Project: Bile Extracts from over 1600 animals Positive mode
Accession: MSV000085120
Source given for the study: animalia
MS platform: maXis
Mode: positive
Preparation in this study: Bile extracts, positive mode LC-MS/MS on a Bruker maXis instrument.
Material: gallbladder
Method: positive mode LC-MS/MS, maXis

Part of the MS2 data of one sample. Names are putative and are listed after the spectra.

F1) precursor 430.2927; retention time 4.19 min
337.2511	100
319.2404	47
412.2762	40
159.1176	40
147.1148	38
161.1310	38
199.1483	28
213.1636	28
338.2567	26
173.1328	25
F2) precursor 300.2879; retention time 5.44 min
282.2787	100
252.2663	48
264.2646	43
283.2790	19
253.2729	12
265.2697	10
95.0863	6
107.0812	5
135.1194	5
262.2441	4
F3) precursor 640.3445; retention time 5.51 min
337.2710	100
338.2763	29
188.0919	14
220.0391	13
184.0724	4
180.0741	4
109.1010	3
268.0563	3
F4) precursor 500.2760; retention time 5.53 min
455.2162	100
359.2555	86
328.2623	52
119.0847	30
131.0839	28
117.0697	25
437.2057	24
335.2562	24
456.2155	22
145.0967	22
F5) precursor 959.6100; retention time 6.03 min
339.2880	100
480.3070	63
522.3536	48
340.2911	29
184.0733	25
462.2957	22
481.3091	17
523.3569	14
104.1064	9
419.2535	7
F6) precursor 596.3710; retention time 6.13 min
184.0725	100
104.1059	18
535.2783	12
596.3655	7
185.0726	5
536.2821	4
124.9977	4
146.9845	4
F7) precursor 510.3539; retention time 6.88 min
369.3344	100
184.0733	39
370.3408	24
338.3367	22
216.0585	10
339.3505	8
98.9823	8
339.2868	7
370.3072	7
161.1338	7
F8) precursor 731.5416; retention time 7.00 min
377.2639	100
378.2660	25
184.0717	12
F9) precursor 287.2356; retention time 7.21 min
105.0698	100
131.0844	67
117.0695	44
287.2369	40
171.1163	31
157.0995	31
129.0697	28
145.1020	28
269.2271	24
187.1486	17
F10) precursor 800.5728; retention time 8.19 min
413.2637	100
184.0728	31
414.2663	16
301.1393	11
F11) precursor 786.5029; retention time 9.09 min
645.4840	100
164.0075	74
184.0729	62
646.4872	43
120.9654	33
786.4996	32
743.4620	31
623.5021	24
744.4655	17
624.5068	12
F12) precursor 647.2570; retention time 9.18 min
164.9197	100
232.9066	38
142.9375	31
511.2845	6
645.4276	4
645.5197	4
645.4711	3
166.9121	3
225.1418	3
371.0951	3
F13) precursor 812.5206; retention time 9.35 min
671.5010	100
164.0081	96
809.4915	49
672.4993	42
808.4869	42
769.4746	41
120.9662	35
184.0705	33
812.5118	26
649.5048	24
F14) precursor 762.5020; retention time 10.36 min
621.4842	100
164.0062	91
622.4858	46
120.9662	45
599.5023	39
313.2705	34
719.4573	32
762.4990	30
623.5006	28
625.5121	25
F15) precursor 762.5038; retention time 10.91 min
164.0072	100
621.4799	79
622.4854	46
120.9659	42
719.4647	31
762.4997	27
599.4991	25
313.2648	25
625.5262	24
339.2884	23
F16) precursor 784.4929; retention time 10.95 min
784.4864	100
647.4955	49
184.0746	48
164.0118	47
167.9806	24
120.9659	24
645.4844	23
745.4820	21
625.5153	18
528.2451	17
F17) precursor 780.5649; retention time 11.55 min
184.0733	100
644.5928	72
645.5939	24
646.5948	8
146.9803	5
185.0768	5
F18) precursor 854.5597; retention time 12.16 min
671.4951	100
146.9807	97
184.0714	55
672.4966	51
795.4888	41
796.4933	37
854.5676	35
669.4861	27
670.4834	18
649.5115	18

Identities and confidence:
F1 (430.2927): Neutral formula C26H43NO6 ([M+H-2H2O]+); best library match glycohyocholic acid, SMILES CC(CCC(=O)NCC(=O)O)C1CCC2C3C(O)C(O)C4CC(O)CCC4(C)C3CCC12C. Class: Lipids and lipid-like molecules > Steroids and steroid derivatives.
Annotated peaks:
- 147.1148 C11H15+
- 159.1176 C12H15+
- 161.1310 C12H17+
- 173.1328 C13H17+
- 199.1483 C15H19+
- 213.1636 C16H21+
- 319.2404 C24H31+ (C2H9NO4 lost)
- 337.2511 C24H33O+ (C2H7NO3 lost)
F2 (300.2879): C18H37NO2, seen as [M+H]+: SPB 18:1;O2. Only the carbons, unsaturation and extra oxygens of the chain are known. (sphingoid base).
Annotated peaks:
- 95.0863 C7H11+
- 252.2663 C17H34N+ (CH4O2 lost)
- 282.2787 C18H36NO+ (H2O lost)
F3 (640.3445): Ion formula C29H55NO12P+; adduct and structure open. Likely class: Glycerophospholipids.
Annotated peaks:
- 188.0919 C8H14NO4+
- 337.2710 C21H37O3+
F4 (500.2760): Ion formula C25H43NO7P+; adduct and structure open. Likely class: Glycerophospholipids.
Annotated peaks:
- 117.0697 C9H9+
- 119.0847 C9H11+
- 131.0839 C10H11+
- 328.2623 C22H34NO+ (C3H9O6P lost)
- 335.2562 C21H35O3+ (C4H8NO4P lost)
- 359.2555 C23H35O3+ (C2H8NO4P lost)
- 437.2057 C23H34O6P+ (C2H9NO lost)
- 455.2162 C23H36O7P+ (C2H7N lost)
- 456.2155 C22H35NO7P+ (C3H8 lost)
F5 (959.6100): Ion formula C46H93N2O14P2+; adduct and structure open. Likely class: Glycerophospholipids. (p = 0.97).
Annotated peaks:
- 104.1064 C5H14NO+
F6 (596.3710): [M+H]+ of LPC 24:6, C32H54NO7P.
Annotated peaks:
- 104.1059 C5H14NO+
- 124.9977 C2H6O4P+
- 596.3655 C32H55NO7P+ (precursor)
F7 (510.3539): Ion formula C25H53NO7P+; adduct and structure open. Likely class: Glycerophospholipids. (p = 0.98).
Annotated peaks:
- 98.9823 H4O4P+
- 339.2868 C21H39O3+ (C4H14NO4P lost)
- 369.3344 C23H45O3+ (C2H8NO4P lost)
F8 (731.5416): Ion formula C42H76NaO8+; adduct and structure open. (p = 0.94)
F9 (287.2356): Ion formula C20H31O+; adduct and structure open.
Annotated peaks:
- 105.0698 C8H9+ (C12H22O lost)
- 117.0695 C9H9+ (C11H22O lost)
- 129.0697 C10H9+ (C10H22O lost)
- 131.0844 C10H11+ (C10H20O lost)
- 145.1020 C11H13+ (C9H18O lost)
- 157.0995 C12H13+ (C8H18O lost)
- 171.1163 C13H15+ (C7H16O lost)
- 187.1486 C14H19+ (C6H12O lost)
- 269.2271 C20H29+ (H2O lost)
- 287.2369 C20H31O+ (precursor)
F10 (800.5728): Likely formula C44H82NO9P ([M+H]+, ion C44H83NO9P+). Likely class: Glycerophospholipids.
F11 (786.5029): Ion formula C43H74NNaO8P+; adduct and structure open. Likely class: Glycerophospholipids. (p = 0.98).
Annotated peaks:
- 164.0075 C2H8NNaO4P+
- 743.4620 C41H69NaO8P+ (C2H5N lost)
- 786.4996 C43H74NNaO8P+ (precursor)
F12 (647.2570): Not annotated.
F13 (812.5206): Ion formula C45H76NNaO8P+; adduct and structure open. Likely class: Glycerophospholipids. (p = 0.94).
Annotated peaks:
- 164.0081 C2H8NNaO4P+
- 769.4746 C43H71NaO8P+ (C2H5N lost)
- 812.5118 C45H76NNaO8P+ (precursor)
F14 (762.5020): Ion formula C41H74NNaO8P+; adduct and structure open. Likely class: Glycerophospholipids. This ion alone may not settle the call.
Annotated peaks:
- 164.0062 C2H8NNaO4P+
- 313.2705 C19H37O3+
- 719.4573 C39H69NaO8P+ (C2H5N lost)
- 762.4990 C41H74NNaO8P+ (precursor)
F15 (762.5038): Ion formula C41H74NNaO8P+; adduct and structure open. Likely class: Glycerophospholipids.
Annotated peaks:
- 164.0072 C2H8NNaO4P+
- 621.4799 C39H66NaO4+ (C2H8NO4P lost)
- 625.5262 C38H74O4P+ (C3NNaO4 lost)
- 719.4647 C39H69NaO8P+ (C2H5N lost)
- 762.4997 C41H74NNaO8P+ (precursor)
F16 (784.4929): Level 4: C45H71NO8P+.
Annotated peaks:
- 528.2451 C29H39NO6P+
- 745.4820 C43H70O8P+ (C2HN lost)
- 784.4864 C45H71NO8P+ (precursor)
F17 (780.5649): Not annotated.
F18 (854.5597): Likely formula C48H82NO8P ([M+Na]+, ion C48H82NNaO8P+). Likely class: Glycerophospholipids. (p = 0.93).
Annotated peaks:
- 146.9807 C2H5NaO4P+
- 795.4888 C45H73NaO8P+ (C3H9N lost)
- 796.4933 C44H72NNaO8P+ (C4H10 lost)
- 854.5676 C48H82NNaO8P+ (precursor)
